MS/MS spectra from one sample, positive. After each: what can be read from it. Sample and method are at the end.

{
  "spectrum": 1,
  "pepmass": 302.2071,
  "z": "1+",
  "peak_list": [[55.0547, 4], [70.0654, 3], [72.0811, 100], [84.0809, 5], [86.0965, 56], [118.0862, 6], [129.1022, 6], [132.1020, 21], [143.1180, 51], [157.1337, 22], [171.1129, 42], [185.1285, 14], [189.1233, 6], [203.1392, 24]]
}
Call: Likely formula C14H27N3O4 ([M+H]+, ion C14H28N3O4+). Observed at 103 s.
Ranked candidates for C14H27N3O4 [M+H]+: Ala-Val-Ile, CCC(C)C(NC(=O)C(NC(=O)C(C)N)C(C)C)C(=O)O (0.17); Ala-Val-Leu, CC(C)CC(NC(=O)C(NC(=O)C(C)N)C(C)C)C(=O)O (0.12); other (0.71)
Fragment ions: 72.0811 = C4H10N+; 84.0809 = C5H10N+; 86.0965 = C5H12N+; 118.0862 = C5H12NO2+; 129.1022 = C6H13N2O+; 132.1020 = C6H14NO2+; 143.1180 = C7H15N2O+; 157.1337 = C8H17N2O+; 171.1129 = C8H15N2O2+; 185.1285 = C9H17N2O2+; 189.1233 = C8H17N2O3+; 203.1392 = C9H19N2O3+ loss of C5H9NO

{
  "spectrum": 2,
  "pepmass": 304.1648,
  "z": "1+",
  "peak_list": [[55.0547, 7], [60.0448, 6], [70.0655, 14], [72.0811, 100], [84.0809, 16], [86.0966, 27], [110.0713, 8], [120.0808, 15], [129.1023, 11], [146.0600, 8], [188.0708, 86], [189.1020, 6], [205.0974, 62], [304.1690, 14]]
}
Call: Putatively Val-trp (C16H21N3O3, [M+H]+): CC(C)C(N)C(=O)NC(Cc1c[nH]c2ccccc12)C(=O)O. Observed at 107 s.
Fragment ions: 55.0547 = C4H7+; 60.0448 = C2H6NO+; 70.0655 = C4H8N+; 72.0811 = C4H10N+ valine immonium; 84.0809 = C5H10N+; 86.0966 = C5H12N+; 110.0713 = C5H8N3+; 120.0808 = C8H10N+; 129.1023 = C6H13N2O+; 146.0600 = C9H8NO+; 188.0708 = C11H10NO2+ (piece *C(Cc1c[nH]c2ccccc12)C(=O)O); 205.0974 = C11H13N2O2+ (piece *NC(Cc1c[nH]c2ccccc12)C(=O)O); 304.1690 = precursor

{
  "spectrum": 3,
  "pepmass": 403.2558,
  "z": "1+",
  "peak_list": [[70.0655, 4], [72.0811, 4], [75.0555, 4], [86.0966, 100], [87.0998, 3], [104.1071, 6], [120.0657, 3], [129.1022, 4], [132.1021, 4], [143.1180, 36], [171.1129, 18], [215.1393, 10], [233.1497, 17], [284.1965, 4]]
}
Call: Likely formula C18H34N4O6 ([M+H]+, ion C18H35N4O6+). Likely class: Polypeptides. Observed at 108 s.
Fragment ions: 75.0555 = C2H7N2O+; 86.0966 = C5H12N+; 104.1071 = C5H14NO+; 143.1180 = C7H15N2O+; 171.1129 = C8H15N2O2+; 215.1393 = C10H19N2O3+; 233.1497 = C10H21N2O4+

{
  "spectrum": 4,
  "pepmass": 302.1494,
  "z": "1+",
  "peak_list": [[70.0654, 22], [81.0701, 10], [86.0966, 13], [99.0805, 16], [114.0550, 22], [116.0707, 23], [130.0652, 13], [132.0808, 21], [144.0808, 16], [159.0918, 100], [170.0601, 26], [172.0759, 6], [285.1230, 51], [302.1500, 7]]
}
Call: C16H19N3O3, [M+H]+: trp-pro or an isomer (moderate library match). NC(Cc1c[nH]c2ccccc12)C(=O)N1CCCC1C(=O)O. Class: Organic acids and derivatives / Carboxylic acids and derivatives. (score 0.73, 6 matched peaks). Observed at 111 s.
Fragment ions: 132.0808 = C9H10N+; 144.0808 = C10H10N+; 159.0918 = C10H11N2+; 170.0601 = C11H8NO+; 285.1230 = C16H17N2O3+ loss of NH3; 302.1500 = precursor

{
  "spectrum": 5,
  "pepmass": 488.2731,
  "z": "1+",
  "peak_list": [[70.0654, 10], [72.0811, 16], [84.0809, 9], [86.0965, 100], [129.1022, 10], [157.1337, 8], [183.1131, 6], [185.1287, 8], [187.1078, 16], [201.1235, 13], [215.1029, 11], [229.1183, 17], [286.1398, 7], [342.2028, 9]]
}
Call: Likely formula C21H37N5O8 ([M+H]+, ion C21H38N5O8+). Likely class: Polypeptides. Observed at 111 s.
Fragment ions: 70.0654 = C4H8N+; 72.0811 = C4H10N+; 84.0809 = C5H10N+; 86.0965 = C5H12N+; 129.1022 = C6H13N2O+; 157.1337 = C8H17N2O+; 183.1131 = C9H15N2O2+; 185.1287 = C9H17N2O2+; 187.1078 = C8H15N2O3+; 201.1235 = C9H17N2O3+; 215.1029 = C9H15N2O4+; 229.1183 = C10H17N2O4+; 286.1398 = C12H20N3O5+; 342.2028 = C16H28N3O5+

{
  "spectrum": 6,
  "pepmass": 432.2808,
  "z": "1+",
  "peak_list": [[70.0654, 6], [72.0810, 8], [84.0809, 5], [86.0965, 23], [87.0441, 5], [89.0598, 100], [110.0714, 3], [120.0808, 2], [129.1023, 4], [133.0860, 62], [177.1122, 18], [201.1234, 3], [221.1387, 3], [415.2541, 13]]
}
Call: The ion is C18H42NO10+. Likely class: Organooxygen compounds. Observed at 114 s.
Fragment ions: 87.0441 = C4H7O2+; 89.0598 = C4H9O2+; 133.0860 = C6H13O3+; 177.1122 = C8H17O4+; 415.2541 = C18H39O10+ loss of NH3

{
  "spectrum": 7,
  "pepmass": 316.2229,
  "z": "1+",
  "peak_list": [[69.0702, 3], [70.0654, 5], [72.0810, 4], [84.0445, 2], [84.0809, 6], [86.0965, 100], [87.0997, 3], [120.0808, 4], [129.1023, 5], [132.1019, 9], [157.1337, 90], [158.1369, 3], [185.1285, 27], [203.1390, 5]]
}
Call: Likely formula C15H29N3O4 ([M+H]+, ion C15H30N3O4+). Observed at 116 s.
Ranked candidates for C15H29N3O4 [M+H]+: Ala-Ile-Ile, CCC(C)C(NC(=O)C(NC(=O)C(C)N)C(C)CC)C(=O)O (0.08); Ala-Ile-Leu, CCC(C)C(NC(=O)C(C)N)C(=O)NC(CC(C)C)C(=O)O (0.06); Ala-Leu-Ile, CCC(C)C(NC(=O)C(CC(C)C)NC(=O)C(C)N)C(=O)O (0.05); Ala-Leu-Leu, CC(C)CC(NC(=O)C(CC(C)C)NC(=O)C(C)N)C(=O)O (0.03); other (0.78)
Fragment ions: 70.0654 = C4H8N+; 84.0809 = C5H10N+; 86.0965 = C5H12N+; 129.1023 = C6H13N2O+; 132.1019 = C6H14NO2+; 157.1337 = C8H17N2O+; 185.1285 = C9H17N2O2+; 203.1390 = C9H19N2O3+

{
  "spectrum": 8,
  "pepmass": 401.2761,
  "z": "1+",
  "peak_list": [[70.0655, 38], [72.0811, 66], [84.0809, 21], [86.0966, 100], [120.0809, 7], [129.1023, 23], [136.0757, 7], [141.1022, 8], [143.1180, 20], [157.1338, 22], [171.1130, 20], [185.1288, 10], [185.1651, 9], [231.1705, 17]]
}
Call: Likely formula C19H36N4O5 ([M+H]+, ion C19H37N4O5+). Observed at 118 s.
Fragment ions: 70.0655 = C4H8N+; 72.0811 = C4H10N+; 84.0809 = C5H10N+; 86.0966 = C5H12N+; 120.0809 = C8H10N+; 129.1023 = C6H13N2O+; 136.0757 = C8H10NO+; 141.1022 = C7H13N2O+; 143.1180 = C7H15N2O+; 157.1338 = C8H17N2O+; 171.1130 = C8H15N2O2+; 185.1288 = C9H17N2O2+; 185.1651 = C10H21N2O+; 231.1705 = C11H23N2O3+

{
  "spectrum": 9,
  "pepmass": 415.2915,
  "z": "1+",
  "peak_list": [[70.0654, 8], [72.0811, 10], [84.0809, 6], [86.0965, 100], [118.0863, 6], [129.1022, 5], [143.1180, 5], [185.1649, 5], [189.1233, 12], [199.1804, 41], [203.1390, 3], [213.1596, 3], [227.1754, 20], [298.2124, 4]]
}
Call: Likely formula C20H38N4O5 ([M+H]+, ion C20H39N4O5+). Observed at 120 s.
Fragment ions: 70.0654 = C4H8N+; 72.0811 = C4H10N+; 84.0809 = C5H10N+; 86.0965 = C5H12N+; 118.0863 = C5H12NO2+; 129.1022 = C6H13N2O+; 143.1180 = C7H15N2O+; 185.1649 = C10H21N2O+; 189.1233 = C8H17N2O3+; 199.1804 = C11H23N2O+; 227.1754 = C12H23N2O2+

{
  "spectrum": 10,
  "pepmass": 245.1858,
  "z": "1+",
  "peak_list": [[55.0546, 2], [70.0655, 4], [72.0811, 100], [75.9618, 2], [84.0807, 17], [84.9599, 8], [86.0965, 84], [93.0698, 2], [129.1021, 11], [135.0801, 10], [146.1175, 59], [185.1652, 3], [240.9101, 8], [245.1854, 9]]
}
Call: Likely formula C12H24N2O3 ([M+H]+, ion C12H25N2O3+). Likely class: Carboxylic acids and derivatives. Observed at 120 s.
Fragment ions: 70.0655 = C4H8N+; 72.0811 = C4H10N+; 84.0807 = C5H10N+; 86.0965 = C5H12N+; 129.1021 = C6H13N2O+; 135.0801 = C9H11O+; 146.1175 = C7H16NO2+ loss of C5H9NO; 245.1854 = precursor

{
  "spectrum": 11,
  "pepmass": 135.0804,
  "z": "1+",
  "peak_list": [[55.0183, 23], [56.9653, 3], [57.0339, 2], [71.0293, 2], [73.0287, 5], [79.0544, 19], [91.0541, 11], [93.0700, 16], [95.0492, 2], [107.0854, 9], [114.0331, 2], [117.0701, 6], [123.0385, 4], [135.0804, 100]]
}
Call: The ion is C9H11O+. Observed at 125 s.
Fragment ions: 55.0183 = C3H3O+ loss of C6H8; 57.0339 = C3H5O+ loss of C6H6; 79.0544 = C6H7+ loss of C3H4O; 91.0541 = C7H7+ loss of C2H4O; 93.0700 = C7H9+ loss of C2H2O; 95.0492 = C6H7O+ loss of C3H4; 107.0854 = C8H11+ loss of CO; 117.0701 = C9H9+ loss of H2O; 135.0804 = precursor

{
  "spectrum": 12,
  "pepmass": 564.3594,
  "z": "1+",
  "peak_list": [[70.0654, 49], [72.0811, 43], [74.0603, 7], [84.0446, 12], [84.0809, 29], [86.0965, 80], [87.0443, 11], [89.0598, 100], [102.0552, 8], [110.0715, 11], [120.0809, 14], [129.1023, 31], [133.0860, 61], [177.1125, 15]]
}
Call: The ion is C24H54NO13+. Observed at 127 s.
Fragment ions: 87.0443 = C4H7O2+; 89.0598 = C4H9O2+; 133.0860 = C6H13O3+; 177.1125 = C8H17O4+

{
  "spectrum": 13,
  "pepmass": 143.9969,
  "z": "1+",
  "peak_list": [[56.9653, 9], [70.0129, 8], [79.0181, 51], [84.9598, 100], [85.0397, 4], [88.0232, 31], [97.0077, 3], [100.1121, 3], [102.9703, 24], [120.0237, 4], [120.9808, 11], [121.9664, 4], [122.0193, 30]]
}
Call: Unassigned. Observed at 130 s.

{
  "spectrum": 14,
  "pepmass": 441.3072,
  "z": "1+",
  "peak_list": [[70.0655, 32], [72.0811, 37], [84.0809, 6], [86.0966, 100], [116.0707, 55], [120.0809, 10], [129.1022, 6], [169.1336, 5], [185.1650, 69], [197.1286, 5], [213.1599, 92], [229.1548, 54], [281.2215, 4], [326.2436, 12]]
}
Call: Likely formula C22H40N4O5 ([M+H]+, ion C22H41N4O5+). Observed at 132 s.
Fragment ions: 70.0655 = C4H8N+; 72.0811 = C4H10N+; 84.0809 = C5H10N+; 86.0966 = C5H12N+; 116.0707 = C5H10NO2+; 120.0809 = C8H10N+; 129.1022 = C6H13N2O+; 169.1336 = C9H17N2O+; 185.1650 = C10H21N2O+; 197.1286 = C10H17N2O2+; 213.1599 = C11H21N2O2+; 229.1548 = C11H21N2O3+; 281.2215 = C16H29N2O2+; 326.2436 = C17H32N3O3+

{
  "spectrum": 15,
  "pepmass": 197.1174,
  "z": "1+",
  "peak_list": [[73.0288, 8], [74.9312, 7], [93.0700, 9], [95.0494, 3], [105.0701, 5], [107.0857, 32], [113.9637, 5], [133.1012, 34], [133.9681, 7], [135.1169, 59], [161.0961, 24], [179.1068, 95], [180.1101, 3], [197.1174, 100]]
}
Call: C11H16O3, seen as [M+H]+. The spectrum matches Loliolide, CC1(C)CC(O)CC2(C)OC(=O)C=C12 (MSI level 2). Class: Organoheterocyclic compounds / Benzofurans. Observed at 132 s.
Fragment ions: 93.0700 = C7H9+; 95.0494 = C6H7O+; 105.0701 = C8H9+ loss of C3H8O3; 107.0857 = C8H11+ loss of C3H6O3; 133.1012 = C10H13+ loss of CH2O2 + H2O; 135.1169 = C10H15+ loss of CH2O3; 161.0961 = C11H13O+ loss of 2 H2O; 179.1068 = C11H15O2+ loss of H2O; 197.1174 = precursor

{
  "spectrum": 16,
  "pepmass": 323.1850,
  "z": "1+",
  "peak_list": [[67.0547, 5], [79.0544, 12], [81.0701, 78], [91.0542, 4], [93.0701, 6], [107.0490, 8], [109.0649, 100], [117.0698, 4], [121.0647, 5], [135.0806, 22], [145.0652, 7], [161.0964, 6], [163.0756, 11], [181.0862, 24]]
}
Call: Likely formula C18H26O5 ([M+H]+, ion C18H27O5+). Observed at 150 s.
Fragment ions: 67.0547 = C5H7+; 79.0544 = C6H7+; 81.0701 = C6H9+; 91.0542 = C7H7+; 93.0701 = C7H9+; 107.0490 = C7H7O+; 109.0649 = C7H9O+; 117.0698 = C9H9+; 121.0647 = C8H9O+; 135.0806 = C9H11O+; 145.0652 = C10H9O+; 161.0964 = C11H13O+; 163.0756 = C10H11O2+; 181.0862 = C10H13O3+

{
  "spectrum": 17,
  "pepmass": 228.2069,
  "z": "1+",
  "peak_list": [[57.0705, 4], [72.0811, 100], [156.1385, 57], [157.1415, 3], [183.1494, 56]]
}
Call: The ion is C12H26N3O+. Observed at 151 s.
Fragment ions: 57.0705 = C4H9+; 72.0811 = C4H10N+; 156.1385 = C9H18NO+ loss of C3H8N2; 183.1494 = C10H19N2O+ loss of C2H7N

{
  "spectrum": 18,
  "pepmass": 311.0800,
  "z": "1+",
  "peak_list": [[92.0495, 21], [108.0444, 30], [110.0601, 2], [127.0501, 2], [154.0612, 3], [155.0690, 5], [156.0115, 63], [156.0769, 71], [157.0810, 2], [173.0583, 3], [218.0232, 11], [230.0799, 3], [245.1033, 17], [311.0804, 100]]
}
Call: Level 2: Sulfadimethoxine | C12H14N4O4S | [M+H]+ | COc1cc(NS(=O)(=O)c2ccc(N)cc2)nc(OC)n1 The isomer Sulfadoxine (COc1ncnc(NS(=O)(=O)c2ccc(N)cc2)c1OC) fits about as well. (Benzenoids > Benzene and substituted derivatives). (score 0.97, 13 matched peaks). Observed at 157 s.
Fragment ions: 92.0495 = C6H6N+; 108.0444 = C6H6NO+; 110.0601 = C6H8NO+; 127.0501 = C5H7N2O2+; 154.0612 = C6H8N3O2+; 156.0115 = C6H6NO2S+; 156.0769 = C6H10N3O2+; 218.0232 = C6H8N3O4S+ loss of C6H7N; 245.1033 = C12H13N4O2+ loss of H2O2S; 311.0804 = precursor

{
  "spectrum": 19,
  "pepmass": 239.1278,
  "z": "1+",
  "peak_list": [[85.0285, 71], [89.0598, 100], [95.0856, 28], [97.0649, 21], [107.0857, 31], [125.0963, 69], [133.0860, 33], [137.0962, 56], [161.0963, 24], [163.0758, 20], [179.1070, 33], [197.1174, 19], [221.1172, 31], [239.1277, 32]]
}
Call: Likely formula C13H18O4 ([M+H]+, ion C13H19O4+). Observed at 158 s.
Fragment ions: 85.0285 = C4H5O2+; 89.0598 = C4H9O2+; 95.0856 = C7H11+; 97.0649 = C6H9O+; 107.0857 = C8H11+; 125.0963 = C8H13O+; 133.0860 = C6H13O3+; 137.0962 = C9H13O+; 161.0963 = C11H13O+ loss of C2H6O3; 163.0758 = C10H11O2+ loss of C3H8O2; 179.1070 = C11H15O2+ loss of C2H4O2; 197.1174 = C11H17O3+ loss of C2H2O; 221.1172 = C13H17O3+ loss of H2O; 239.1277 = precursor

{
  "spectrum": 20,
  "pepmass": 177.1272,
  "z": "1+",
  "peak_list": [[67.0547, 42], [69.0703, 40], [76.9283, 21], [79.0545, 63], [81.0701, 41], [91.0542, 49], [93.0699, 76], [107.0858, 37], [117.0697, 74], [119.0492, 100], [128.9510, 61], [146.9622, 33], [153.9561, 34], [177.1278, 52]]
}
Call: The ion is C12H17O+. Observed at 159 s.
Ranked candidates: 2-prop-2-enyl-3a,4,5,6,7,7a-hexahydroinden-1-one, C=CCC1=CC2CCCCC2C1=O as [M+H]+ (0.05); Sedanolide, CCCCC1OC(=O)C2=CCCCC21 as [M+H-H2O]+ (0.03); CC12CCCC1C(=O)C1=CCCC12 as [M+H]+ (0.03); other (0.89)
Fragment ions: 67.0547 = C5H7+; 69.0703 = C5H9+; 79.0545 = C6H7+ loss of C6H10O; 81.0701 = C6H9+ loss of C6H8O; 91.0542 = C7H7+ loss of C5H10O; 93.0699 = C7H9+ loss of C5H8O; 107.0858 = C8H11+ loss of C4H6O; 117.0697 = C9H9+ loss of C3H8O; 119.0492 = C8H7O+ loss of C4H10; 177.1278 = precursor

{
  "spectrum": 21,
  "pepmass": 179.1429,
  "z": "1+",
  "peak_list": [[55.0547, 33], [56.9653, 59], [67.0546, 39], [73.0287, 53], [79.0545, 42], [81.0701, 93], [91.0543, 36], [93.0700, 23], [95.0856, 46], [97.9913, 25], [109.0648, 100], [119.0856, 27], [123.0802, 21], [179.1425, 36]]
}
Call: The ion is C12H19O+. Observed at 167 s.
Fragment ions: 55.0547 = C4H7+; 67.0546 = C5H7+; 79.0545 = C6H7+; 81.0701 = C6H9+ loss of C6H10O; 91.0543 = C7H7+ loss of C5H12O; 93.0700 = C7H9+ loss of C5H10O; 95.0856 = C7H11+ loss of C5H8O; 109.0648 = C7H9O+ loss of C5H10; 119.0856 = C9H11+ loss of C3H8O; 123.0802 = C8H11O+ loss of C4H8; 179.1425 = precursor

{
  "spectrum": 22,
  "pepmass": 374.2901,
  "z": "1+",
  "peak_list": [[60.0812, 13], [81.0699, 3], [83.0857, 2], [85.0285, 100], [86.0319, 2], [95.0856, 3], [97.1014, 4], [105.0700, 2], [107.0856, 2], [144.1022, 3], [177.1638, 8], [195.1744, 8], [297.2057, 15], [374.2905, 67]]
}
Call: Lipid: CAR 13:0;O (C20H39NO5, [M+H]+). Observed at 170 s.
Fragment ions: 60.0812 = C3H10N+; 85.0285 = C4H5O2+; 97.1014 = C7H13+; 177.1638 = C13H21+; 195.1744 = C13H23O+; 297.2057 = C17H29O4+ loss of C3H11NO; 374.2905 = precursor

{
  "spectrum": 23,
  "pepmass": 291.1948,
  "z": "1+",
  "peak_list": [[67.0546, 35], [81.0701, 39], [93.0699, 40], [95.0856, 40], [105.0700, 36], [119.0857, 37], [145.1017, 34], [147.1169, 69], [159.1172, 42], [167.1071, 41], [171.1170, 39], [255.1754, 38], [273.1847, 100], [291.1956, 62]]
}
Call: The ion is C18H27O3+. Observed at 173 s.
Ranked candidates: Ecklonialactone A, CCC1OC(=O)CCCCC=CCC=CC2C1CC1OC12 as [M+H]+ (0.07); CCC(O)C=CC1CCC(=O)C1CC=CCCCCC(=O)O as [M+H-H2O]+ (0.03); other (0.90)
Fragment ions: 67.0546 = C5H7+; 81.0701 = C6H9+; 93.0699 = C7H9+; 95.0856 = C7H11+; 105.0700 = C8H9+; 119.0857 = C9H11+; 145.1017 = C11H13+; 147.1169 = C11H15+; 159.1172 = C12H15+; 167.1071 = C10H15O2+; 171.1170 = C13H15+; 255.1754 = C18H23O+ loss of 2 H2O; 273.1847 = C18H25O2+ loss of H2O; 291.1956 = precursor

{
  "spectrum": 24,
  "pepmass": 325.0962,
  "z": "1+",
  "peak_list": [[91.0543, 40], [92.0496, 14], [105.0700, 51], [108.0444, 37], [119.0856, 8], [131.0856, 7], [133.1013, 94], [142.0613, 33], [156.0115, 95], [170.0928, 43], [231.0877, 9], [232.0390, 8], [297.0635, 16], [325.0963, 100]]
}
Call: Likely formula C13H16N4O4S ([M+H]+, ion C13H17N4O4S+). Likely class: Benzene and substituted derivatives. Observed at 175 s.
Fragment ions: 91.0543 = C7H7+; 92.0496 = C6H6N+; 105.0700 = C8H9+; 108.0444 = C6H6NO+; 119.0856 = C9H11+; 131.0856 = C10H11+; 133.1013 = C10H13+; 142.0613 = C5H8N3O2+; 156.0115 = C6H6NO2S+; 170.0928 = C7H12N3O2+; 231.0877 = C11H11N4O2+ loss of C2H6O2S; 232.0390 = C7H10N3O4S+ loss of C6H7N; 297.0635 = C11H13N4O4S+ loss of C2H4; 325.0963 = precursor

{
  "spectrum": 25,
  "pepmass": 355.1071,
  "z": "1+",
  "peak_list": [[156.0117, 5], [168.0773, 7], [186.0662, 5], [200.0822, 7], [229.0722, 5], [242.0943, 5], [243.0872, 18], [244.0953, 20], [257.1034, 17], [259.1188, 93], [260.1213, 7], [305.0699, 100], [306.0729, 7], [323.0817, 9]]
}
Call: Likely formula C14H18N4O5S ([M+H]+, ion C14H19N4O5S+). Observed at 176 s.
Fragment ions: 156.0117 = C6H6NO2S+; 168.0773 = C7H10N3O2+; 186.0662 = C10H8N3O+; 200.0822 = C11H10N3O+; 229.0722 = C11H9N4O2+; 243.0872 = C12H11N4O2+; 244.0953 = C12H12N4O2+•; 257.1034 = C13H13N4O2+ loss of CH6O3S; 259.1188 = C13H15N4O2+ loss of CH4O3S; 305.0699 = C13H13N4O3S+ loss of CH6O2; 323.0817 = C13H15N4O4S+ loss of CH4O

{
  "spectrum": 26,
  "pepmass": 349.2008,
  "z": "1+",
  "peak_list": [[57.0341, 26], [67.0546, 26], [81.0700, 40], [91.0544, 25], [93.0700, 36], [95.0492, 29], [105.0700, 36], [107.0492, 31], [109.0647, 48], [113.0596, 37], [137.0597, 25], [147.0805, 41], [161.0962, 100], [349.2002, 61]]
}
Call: The ion is C20H29O5+. Observed at 177 s.
Fragment ions: 57.0341 = C3H5O+; 67.0546 = C5H7+; 81.0700 = C6H9+; 91.0544 = C7H7+; 93.0700 = C7H9+; 95.0492 = C6H7O+; 105.0700 = C8H9+; 107.0492 = C7H7O+; 109.0647 = C7H9O+; 113.0596 = C6H9O2+; 137.0597 = C8H9O2+; 147.0805 = C10H11O+; 161.0962 = C11H13O+; 349.2002 = precursor

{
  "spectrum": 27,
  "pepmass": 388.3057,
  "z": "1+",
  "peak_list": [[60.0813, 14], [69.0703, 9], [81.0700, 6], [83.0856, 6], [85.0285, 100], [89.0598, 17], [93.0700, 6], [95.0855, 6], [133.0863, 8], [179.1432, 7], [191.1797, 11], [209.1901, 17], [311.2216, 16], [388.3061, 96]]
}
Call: Level 3: CAR 14:0;O | C21H41NO5 | [M+H]+. Observed at 178 s.
Fragment ions: 60.0813 = C3H10N+; 69.0703 = C5H9+; 81.0700 = C6H9+; 83.0856 = C6H11+; 85.0285 = C4H5O2+; 93.0700 = C7H9+; 95.0855 = C7H11+; 179.1432 = C12H19O+; 191.1797 = C14H23+; 209.1901 = C14H25O+; 311.2216 = C18H31O4+ loss of C3H11NO; 388.3061 = precursor

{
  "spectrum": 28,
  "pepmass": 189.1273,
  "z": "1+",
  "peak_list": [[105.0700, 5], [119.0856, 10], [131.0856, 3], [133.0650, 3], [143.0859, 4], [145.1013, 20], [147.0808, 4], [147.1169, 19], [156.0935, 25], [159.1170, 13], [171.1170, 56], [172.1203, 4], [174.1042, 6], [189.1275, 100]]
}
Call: The ion is C13H17O+. Observed at 179 s.
Fragment ions: 105.0700 = C8H9+ loss of C5H8O; 119.0856 = C9H11+ loss of C4H6O; 131.0856 = C10H11+ loss of C3H6O; 133.0650 = C9H9O+ loss of C4H8; 143.0859 = C11H11+ loss of C2H6O; 145.1013 = C11H13+ loss of C2H4O; 147.0808 = C10H11O+ loss of C3H6; 147.1169 = C11H15+ loss of C2H2O; 156.0935 = C12H12+•; 159.1170 = C12H15+ loss of CH2O; 171.1170 = C13H15+ loss of H2O; 174.1042 = C12H14O+•; 189.1275 = precursor

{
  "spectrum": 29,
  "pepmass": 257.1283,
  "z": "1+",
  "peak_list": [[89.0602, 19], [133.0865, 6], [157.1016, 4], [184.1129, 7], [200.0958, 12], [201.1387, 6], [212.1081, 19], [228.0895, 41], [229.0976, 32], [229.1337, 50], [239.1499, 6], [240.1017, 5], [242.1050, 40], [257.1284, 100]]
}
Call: The ion is C15H17N2O2+. Observed at 180 s.
Fragment ions: 157.1016 = C12H13+; 184.1129 = C13H14N+ loss of C2H3NO2; 200.0958 = C12H12N2O+•; 201.1387 = C13H17N2+ loss of C2O2; 212.1081 = C14H14NO+ loss of CH3NO; 228.0895 = C13H12N2O2+•; 229.0976 = C13H13N2O2+ loss of C2H4; 229.1337 = C14H17N2O+ loss of CO; 240.1017 = C15H14NO2+ loss of NH3; 242.1050 = C14H14N2O2+•; 257.1284 = precursor

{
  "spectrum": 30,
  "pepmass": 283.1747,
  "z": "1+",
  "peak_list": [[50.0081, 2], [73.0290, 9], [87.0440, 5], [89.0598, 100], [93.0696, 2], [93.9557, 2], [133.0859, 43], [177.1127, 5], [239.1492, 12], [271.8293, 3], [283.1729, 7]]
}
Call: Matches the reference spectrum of Hexaethylene glycol. Formula C12H26O7, ion [M+H]+, structure OCCOCCOCCOCCOCCOCCO. Class: Organooxygen compounds. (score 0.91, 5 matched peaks). Observed at 183 s.
Fragment ions: 87.0440 = C4H7O2+; 89.0598 = C4H9O2+ (piece *CCOCCO); 133.0859 = C6H13O3+ (piece *CCOCCOCCO); 177.1127 = C8H17O4+ (piece *CCOCCOCCOCCO); 239.1492 = C10H23O6+ loss of C2H4O; 283.1729 = precursor

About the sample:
Source given for the study: environmental samples
Instrument: Q Exactive
Preparation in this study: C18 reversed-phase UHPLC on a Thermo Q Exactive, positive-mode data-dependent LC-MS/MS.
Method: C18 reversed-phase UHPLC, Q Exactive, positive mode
Dataset: EMP 500 Metabolomics
Tags: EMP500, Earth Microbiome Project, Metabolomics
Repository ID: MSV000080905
